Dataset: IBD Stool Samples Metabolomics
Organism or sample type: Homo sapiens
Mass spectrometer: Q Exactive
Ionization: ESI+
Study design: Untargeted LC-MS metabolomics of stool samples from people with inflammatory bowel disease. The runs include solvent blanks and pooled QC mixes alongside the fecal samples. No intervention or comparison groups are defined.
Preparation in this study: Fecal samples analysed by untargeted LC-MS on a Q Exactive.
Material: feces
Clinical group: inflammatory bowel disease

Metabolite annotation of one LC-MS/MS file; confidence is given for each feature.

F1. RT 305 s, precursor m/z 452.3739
399.3260;100% "C27H43O2+ loss of 2 H2O + NH3"
381.3157;63% "C27H41O+ loss of H9NO3"
383.3316;58%
109.1013;44% "C8H13+"
382.3195;30%
81.0701;27% "C6H9+"
400.3298;22%
95.0857;22% "C7H11+"
401.3408;22%
145.1015;19% "C11H13+"
135.1173;19% "C10H15+"
161.1329;18% "C12H17+"
417.3375;17% "C27H45O3+ loss of H2O + NH3"
159.1171;17% "C12H15+"
271.2057;17%
363.3043;16% "C27H39+ loss of H11NO4"
147.1173;15% "C11H15+"
107.0857;14% "C8H11+"
255.2106;13%
123.1170;13% "C9H15+"
89.0600;12%
241.1951;11% "C18H25+"
119.0858;11% "C9H11+"
253.1950;11%
137.1330;10% "C10H17+"
133.1016;10% "C10H13+"
127.1122;10% "C8H15O+"
163.1486;10% "C12H19+"
Call: Likely formula C27H46O4 ([M+NH4]+, ion C27H50NO4+). Likely class: Steroids and steroid derivatives.

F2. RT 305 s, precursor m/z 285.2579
285.2579;100% "C21H33+ (precursor)"
95.0856;45% "C7H11+ loss of C14H22"
189.1643;42% "C14H21+ loss of C7H12"
149.1327;38% "C11H17+ loss of C10H16"
175.1485;33% "C13H19+ loss of C8H14"
135.1171;32% "C10H15+ loss of C11H18"
80.9481;31%
81.0701;31% "C6H9+"
109.1014;30% "C8H13+ loss of C13H20"
123.1173;24% "C9H15+ loss of C12H18"
203.1797;24% "C15H23+ loss of C6H10"
121.1015;23% "C9H13+ loss of C12H20"
161.1326;20% "C12H17+ loss of C9H16"
215.1796;18% "C16H23+ loss of C5H10"
107.0857;16% "C8H11+ loss of C13H22"
147.1171;13% "C11H15+ loss of C10H18"
163.1483;13% "C12H19+ loss of C9H14"
83.0857;12% "C6H11+"
229.1954;12% "C17H25+ loss of C4H8"
93.0700;11% "C7H9+ loss of C14H24"
90.9768;11%
97.1013;11% "C7H13+ loss of C14H20"
67.0545;10% "C5H7+"
119.0858;9% "C9H11+ loss of C12H22"
201.1644;8% "C15H21+ loss of C6H12"
133.1015;8% "C10H13+ loss of C11H20"
190.1682;7%
79.0546;7% "C6H7+"
Call: Composition C21H33+; not identified further. Likely class: Steroids and steroid derivatives.
Candidates, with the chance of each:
- pregnanediol, CC(O)C1CCC2C3CCC4CC(O)CCC4(C)C3CCC12C as [M+H-2H2O]+ 0.45
- 5alpha-pregnene-3beta-ol, C=CC1CCC2C3CCC4CC(O)CCC4(C)C3CCC12C as [M+H-H2O]+ 0.04
- other 0.51

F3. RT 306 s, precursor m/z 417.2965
145.0611;100% "C5H9N2O3+"
106.0501;50% "C3H8NO3+"
312.2534;30% "C18H34NO3+ loss of C3H7NO3"
284.2586;24% "C17H34NO2+ loss of C4H7NO4"
399.2863;21% "C21H39N2O5+ loss of H2O"
266.2477;16% "C17H32NO+ loss of C4H9NO5"
81.0701;14% "C6H9+"
116.0345;14% "C4H6NO3+"
60.0449;14% "C2H6NO+"
129.0549;13% "C6H9O3+"
381.2750;11% "C21H37N2O4+ loss of 2 H2O"
163.0715;10% "C5H11N2O4+"
201.1128;9% "C10H17O4+"
97.1011;9% "C7H13+"
111.0443;9% "C6H7O2+"
399.3264;7%
71.0859;7% "C5H11+"
219.2108;7% "C16H27+ loss of C5H14N2O6"
95.0857;7% "C7H11+"
313.2566;6%
121.1016;6% "C9H13+"
109.1015;6% "C8H13+"
69.0703;6% "C5H9+"
101.0600;5% "C5H9O2+"
237.2218;5% "C16H29O+ loss of C5H12N2O5"
146.0647;5%
57.0704;5% "C4H9+"
149.1328;5% "C11H17+"
Call: Likely formula C21H40N2O6 ([M+H]+, ion C21H41N2O6+). Likely class: Carboxylic acids and derivatives.
Candidates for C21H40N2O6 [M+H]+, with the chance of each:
- CCCCCCCCCCCCCC(O)CC(=O)NCC(=O)NC(CO)C(=O)O (in silico) 0.15
- CC(C)CCCCCCCCCCC(O)CC(=O)NCC(=O)NC(CO)C(=O)O (in silico) 0.06
- other 0.79

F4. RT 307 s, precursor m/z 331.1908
285.1852;100% "C19H25O2+ loss of CH2O2"
267.1748;44% "C19H23O+ loss of CH2O2 + H2O"
215.1068;30% "C14H15O2+ loss of C6H12O2"
331.1905;23% "C20H27O4+ (precursor)"
286.1883;22%
225.1277;20% "C16H17O+ loss of C4H10O3"
243.1380;15% "C16H19O2+ loss of C4H8O2"
137.0603;13%
191.1077;13% "C12H15O2+ loss of C8H12O2"
268.1779;12%
229.1228;10% "C15H17O2+ loss of C5H10O2"
197.0965;10% "C14H13O+ loss of C6H14O3"
149.0601;10%
303.1949;8%
128.9537;8%
95.0855;8%
69.0702;7%
289.1441;6% "C17H21O4+ loss of C3H6"
205.1223;6% "C13H17O2+ loss of C7H10O2"
81.0702;6%
217.1230;6% "C14H17O2+ loss of C6H10O2"
80.9482;5%
313.1800;4% "C20H25O3+ loss of H2O"
91.8885;4%
216.1099;4%
85.0650;4%
Call: Formula C20H26O4, ion [M+H]+. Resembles carnosol (CC(C)c1cc2c(c(O)c1O)C13CCCC(C)(C)C1CC2OC3=O) but not peak for peak; possibly an isomer. Belongs to Lipids and lipid-like molecules > Prenol lipids.

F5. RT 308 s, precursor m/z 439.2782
439.2784;100% "C21H40N2NaO6+ (precursor)"
155.0107;25%
128.0322;25% "C3H7NNaO3+"
352.2467;24% "C18H35NNaO4+ loss of C3H5NO2"
98.9843;10%
90.9767;9%
421.2692;6% "C21H38N2NaO5+ loss of H2O"
353.2493;5%
158.9643;5%
334.2345;5%
91.8883;4%
310.2618;4%
83.0857;4% "C6H11+"
119.0856;3% "C9H11+"
173.0213;3%
81.0700;3% "C6H9+"
71.0858;3% "C5H11+"
107.0856;3% "C8H11+"
173.1327;3% "C13H17+"
229.0468;3%
347.1568;3%
69.0703;3% "C5H9+"
422.2683;3%
165.0914;3% "C10H13O2+"
169.0470;3% "C6H10NaO4+"
319.8773;3%
95.0854;3% "C7H11+"
121.1018;3% "C9H13+"
Call: Likely formula C21H40N2O6 ([M+Na]+, ion C21H40N2NaO6+).

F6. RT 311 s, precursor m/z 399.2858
145.0611;100% "C5H9N2O3+"
296.2952;50% "C19H38NO+ loss of C2HNO4"
116.0345;20% "C4H6NO3+"
399.2852;16% "C21H39N2O5+ (precursor)"
129.0550;11% "C6H9O3+"
297.2985;11%
71.0859;7% "C5H11+"
381.2757;7% "C21H37N2O4+ loss of H2O"
128.9539;6%
80.9481;6%
57.0704;6% "C4H9+"
91.8881;6%
383.3311;5%
111.0444;5% "C6H7O2+"
115.0369;4%
95.0856;4% "C7H11+"
101.0598;4% "C5H9O2+"
187.0717;4% "C7H11N2O4+"
85.1013;4% "C6H13+"
107.0857;4% "C8H11+"
Call: Composition C21H39N2O5+; not identified further. This ion alone may not settle the call.

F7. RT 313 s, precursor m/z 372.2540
372.2534;100% "C23H34NO3+ (precursor)"
123.0443;84% "C7H7O2+"
90.9767;34%
137.0237;22% "C7H5O3+"
163.0760;18% "C10H11O2+"
107.0495;16% "C7H7O+"
149.0602;16% "C9H9O2+"
175.0760;14% "C11H11O2+ loss of C12H23NO"
271.1699;14% "C18H23O2+ loss of C5H11NO"
95.0859;12% "C7H11+"
72.0812;12% "C4H10N+"
98.0603;10% "C5H8NO+"
107.0860;9% "C8H11+"
81.0702;9% "C6H9+"
67.0547;8% "C5H7+"
74.0968;8% "C4H12N+"
131.0495;8% "C9H7O+"
149.0966;7% "C10H13O+"
91.8892;7%
355.2642;6%
161.0601;6% "C10H9O2+"
173.0605;6% "C11H9O2+ loss of C12H25NO"
124.0481;6%
79.0547;6% "C6H7+"
133.1016;5% "C10H13+"
81.0339;5% "C5H5O+"
119.0862;5% "C9H11+"
368.3135;5%
Call: Likely formula C23H33NO3 ([M+H]+, ion C23H34NO3+).
Candidates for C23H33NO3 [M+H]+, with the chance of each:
- CC(C)CNC(=O)C=CC=CCCCCCCC=Cc1ccc(O)c(O)c1 (in silico) 0.18
- CC(C)CNC(=O)C=CCCCCCCCC=Cc1ccc2c(c1)OCO2 0.03
- other 0.79

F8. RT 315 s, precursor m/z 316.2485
76.0396;100% "C2H6NO2+"
298.2379;18% "C17H32NO3+ loss of H2O"
69.0702;15% "C5H9+"
121.1014;13% "C9H13+ loss of C8H21NO4"
97.1013;11% "C7H13+"
83.0857;11% "C6H11+"
135.1172;9% "C10H15+ loss of C7H19NO4"
57.0704;9% "C4H9+"
81.0701;8% "C6H9+"
107.0856;7% "C8H11+"
123.1171;6% "C9H15+ loss of C8H19NO4"
55.0547;6% "C4H7+"
109.1015;6% "C8H13+"
97.0649;5% "C6H9O+"
79.0546;5% "C6H7+"
149.1327;4% "C11H17+ loss of C6H17NO4"
90.9768;4%
67.0546;4% "C5H7+"
95.0858;4% "C7H11+"
Call: Level 3: related to the [M+H]+ ion of 3-hydroxyhexadecanoyl glycine, CCCCCCCCCCCCCC(O)CC(=O)NCC(=O)O, with -CH2 (-14.0157 Da). (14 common, 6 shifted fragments) Likely C17H33NO4, observed as [M+H]+. Probably one CH2 fewer (demethylated form or lower homolog); the site is not known. The scaffold is a hypothesis.
